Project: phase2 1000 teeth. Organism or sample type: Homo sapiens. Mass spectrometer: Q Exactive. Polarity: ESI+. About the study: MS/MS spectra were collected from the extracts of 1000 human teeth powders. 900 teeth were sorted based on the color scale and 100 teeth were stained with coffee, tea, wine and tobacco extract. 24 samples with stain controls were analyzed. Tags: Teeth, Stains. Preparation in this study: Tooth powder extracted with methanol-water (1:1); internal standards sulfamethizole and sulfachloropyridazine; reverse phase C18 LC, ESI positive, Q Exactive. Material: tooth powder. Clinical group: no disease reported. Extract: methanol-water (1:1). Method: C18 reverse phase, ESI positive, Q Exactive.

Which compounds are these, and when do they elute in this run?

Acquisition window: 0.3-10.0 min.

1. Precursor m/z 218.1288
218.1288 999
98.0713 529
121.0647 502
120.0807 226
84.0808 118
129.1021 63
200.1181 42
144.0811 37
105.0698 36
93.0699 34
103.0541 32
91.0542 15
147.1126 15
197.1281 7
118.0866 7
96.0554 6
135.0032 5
Ion formula C12H16N3O+; adduct and structure open. Elutes at 1.7 min.
Peak formulas, by exact mass: m/z 84.0808 C5H10N+ (C7H6N2O lost); m/z 93.0699 C7H9+ (C5H7N3O lost); m/z 98.0713 C4H8N3+ (C8H8O lost); m/z 103.0541 C8H7+ (C4H9N3O lost); m/z 105.0698 C8H9+ (C4H7N3O lost); m/z 120.0807 C8H10N+ (C4H6N2O lost); m/z 121.0647 C8H9O+ (C4H7N3 lost); m/z 129.1021 C6H13N2O+ (C6H3N lost); m/z 144.0811 C10H10N+ (C2H6N2O lost); m/z 200.1181 C12H14N3+ (H2O lost); m/z 218.1288 precursor

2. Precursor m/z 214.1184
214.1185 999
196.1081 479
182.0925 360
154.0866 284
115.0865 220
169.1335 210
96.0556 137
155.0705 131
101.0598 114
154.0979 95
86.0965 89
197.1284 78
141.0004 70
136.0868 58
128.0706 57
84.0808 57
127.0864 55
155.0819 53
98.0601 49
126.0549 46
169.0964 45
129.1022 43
Ion C9H16N3O3+, likely [M+H]+ of C9H15N3O3; structure open. Elutes at 0.5 min.
Peak formulas, by exact mass: m/z 84.0808 C5H10N+ (C4H6N2O3 lost); m/z 86.0965 C5H12N+ (C4H4N2O3 lost); m/z 96.0556 C4H6N3+ (C5H10O3 lost); m/z 98.0601 C5H8NO+ (C4H8N2O2 lost); m/z 101.0598 C5H9O2+ (C4H7N3O lost); m/z 115.0865 C5H11N2O+ (C4H5NO2 lost); m/z 126.0549 C6H8NO2+ (C3H8N2O lost); m/z 127.0864 C6H11N2O+ (C3H5NO2 lost); m/z 128.0706 C6H10NO2+ (C3H6N2O lost); m/z 129.1022 C6H13N2O+ (C3H3NO2 lost); m/z 136.0868 C7H10N3+ (C2H6O3 lost); m/z 154.0866 C8H12NO2+ (CH4N2O lost); m/z 154.0979 C7H12N3O+ (C2H4O2 lost); m/z 155.0705 C8H11O3+ (CH5N3 lost); m/z 155.0819 C7H11N2O2+ (C2H5NO lost); m/z 169.0964 C8H13N2O2+ (CH3NO lost); m/z 182.0925 C8H12N3O2+ (CH4O lost); m/z 196.1081 C9H14N3O2+ (H2O lost); m/z 214.1185 precursor

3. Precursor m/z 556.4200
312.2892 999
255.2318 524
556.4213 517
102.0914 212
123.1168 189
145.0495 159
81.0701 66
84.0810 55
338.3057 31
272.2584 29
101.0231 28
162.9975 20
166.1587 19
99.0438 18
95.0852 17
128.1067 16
Best ion formula, uncertain: C31H58NO7+. Elutes at 5.3 min.
Peak formulas, by exact mass: m/z 81.0701 C6H9+; m/z 84.0810 C5H10N+; m/z 102.0914 C5H12NO+; m/z 123.1168 C9H15+; m/z 145.0495 C6H9O4+; m/z 255.2318 C16H31O2+; m/z 312.2892 C19H38NO2+; m/z 556.4213 precursor

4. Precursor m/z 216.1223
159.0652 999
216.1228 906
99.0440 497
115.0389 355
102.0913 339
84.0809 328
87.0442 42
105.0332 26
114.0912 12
Ion formula C10H18NO4+; adduct and structure open. Elutes at 2.4 min.
Peak formulas, by exact mass: m/z 84.0809 C5H10N+ (C5H8O4 lost); m/z 87.0442 C4H7O2+ (C6H11NO2 lost); m/z 99.0440 C5H7O2+ (C5H11NO2 lost); m/z 102.0913 C5H12NO+ (C5H6O3 lost); m/z 115.0389 C5H7O3+ (C5H11NO lost); m/z 159.0652 C7H11O4+ (C3H7N lost); m/z 216.1228 precursor

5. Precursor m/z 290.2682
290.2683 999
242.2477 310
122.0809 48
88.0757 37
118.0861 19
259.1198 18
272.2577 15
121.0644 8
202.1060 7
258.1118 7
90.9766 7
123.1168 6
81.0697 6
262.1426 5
Ion formula C16H36NO3+; adduct and structure open. Elutes at 4.0 min.
Peak formulas, by exact mass: m/z 88.0757 C4H10NO+; m/z 118.0861 C5H12NO2+ (C11H24O lost); m/z 122.0809 C4H12NO3+ (C12H24 lost); m/z 242.2477 C15H32NO+ (CH4O2 lost); m/z 272.2577 C16H34NO2+ (H2O lost); m/z 290.2683 precursor

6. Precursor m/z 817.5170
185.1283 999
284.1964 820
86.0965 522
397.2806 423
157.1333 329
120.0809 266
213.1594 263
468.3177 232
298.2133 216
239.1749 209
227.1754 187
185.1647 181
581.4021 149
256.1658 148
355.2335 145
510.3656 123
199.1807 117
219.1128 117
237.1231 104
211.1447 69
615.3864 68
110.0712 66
Ion C41H69N8O9+, likely [M+H]+ of C41H68N8O9; structure open. Likely class: Polypeptides. Elutes at 3.2 min.
Peak formulas, by exact mass: m/z 86.0965 C5H12N+; m/z 110.0712 C5H8N3+; m/z 120.0809 C8H10N+; m/z 157.1333 C8H17N2O+; m/z 185.1283 C9H17N2O2+; m/z 185.1647 C10H21N2O+; m/z 199.1807 C11H23N2O+; m/z 211.1447 C11H19N2O2+; m/z 213.1594 C11H21N2O2+; m/z 219.1128 C12H15N2O2+; m/z 227.1754 C12H23N2O2+; m/z 237.1231 C12H17N2O3+; m/z 239.1749 C13H23N2O2+; m/z 256.1658 C12H22N3O3+; m/z 284.1964 C14H26N3O3+; m/z 298.2133 C15H28N3O3+; m/z 581.4021 C29H53N6O6+

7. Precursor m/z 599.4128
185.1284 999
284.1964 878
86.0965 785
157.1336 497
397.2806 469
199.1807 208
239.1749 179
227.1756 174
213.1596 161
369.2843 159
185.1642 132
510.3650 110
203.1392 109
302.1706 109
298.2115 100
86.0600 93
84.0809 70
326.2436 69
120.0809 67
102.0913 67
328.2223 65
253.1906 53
Ion C29H55N6O7+, likely [M+H]+ of C29H54N6O7; structure open. Elutes at 2.7 min.
Peak formulas, by exact mass: m/z 84.0809 C5H10N+; m/z 86.0600 C4H8NO+; m/z 86.0965 C5H12N+; m/z 102.0913 C5H12NO+; m/z 120.0809 C8H10N+; m/z 157.1336 C8H17N2O+; m/z 185.1284 C9H17N2O2+; m/z 185.1642 C10H21N2O+; m/z 199.1807 C11H23N2O+; m/z 203.1392 C9H19N2O3+; m/z 213.1596 C11H21N2O2+; m/z 227.1756 C12H23N2O2+; m/z 239.1749 C13H23N2O2+; m/z 253.1906 C14H25N2O2+; m/z 284.1964 C14H26N3O3+; m/z 298.2115 C15H28N3O3+; m/z 302.1706 C13H24N3O5+; m/z 326.2436 C17H32N3O3+; m/z 328.2223 C16H30N3O4+; m/z 397.2806 C20H37N4O4+; m/z 510.3650 C26H48N5O5+ (C3H7NO2 lost)

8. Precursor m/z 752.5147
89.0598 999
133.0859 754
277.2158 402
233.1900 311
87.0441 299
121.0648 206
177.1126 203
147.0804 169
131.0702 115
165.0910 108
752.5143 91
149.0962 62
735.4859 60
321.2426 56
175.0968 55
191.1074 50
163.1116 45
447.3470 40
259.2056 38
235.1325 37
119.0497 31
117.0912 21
Ion C38H74NO13+, likely [M+NH4]+ of C38H70O13; structure open. Elutes at 5.2 min.
Peak formulas, by exact mass: m/z 87.0441 C4H7O2+; m/z 89.0598 C4H9O2+; m/z 121.0648 C8H9O+; m/z 131.0702 C6H11O3+; m/z 133.0859 C6H13O3+; m/z 147.0804 C10H11O+; m/z 149.0962 C10H13O+; m/z 163.1116 C11H15O+; m/z 165.0910 C10H13O2+; m/z 175.0968 C8H15O4+; m/z 177.1126 C8H17O4+; m/z 191.1074 C12H15O2+; m/z 233.1900 C16H25O+; m/z 277.2158 C18H29O2+; m/z 321.2426 C20H33O3+; m/z 735.4859 C38H71O13+ (NH3 lost); m/z 752.5143 precursor
Ranked candidates for C38H70O13 [M+NH4]+: 48% CC(C)(C)CC(C)(C)c1ccc(OCCOCCOCCOCCOCCOCCOCCOCCOCCOCCOCCOCCO)cc1; 12% CCCCCCCCc1ccc(OCCOCCOCCOCCOCCOCCOCCOCCOCCOCCOCCOCCO)cc1; 40% other
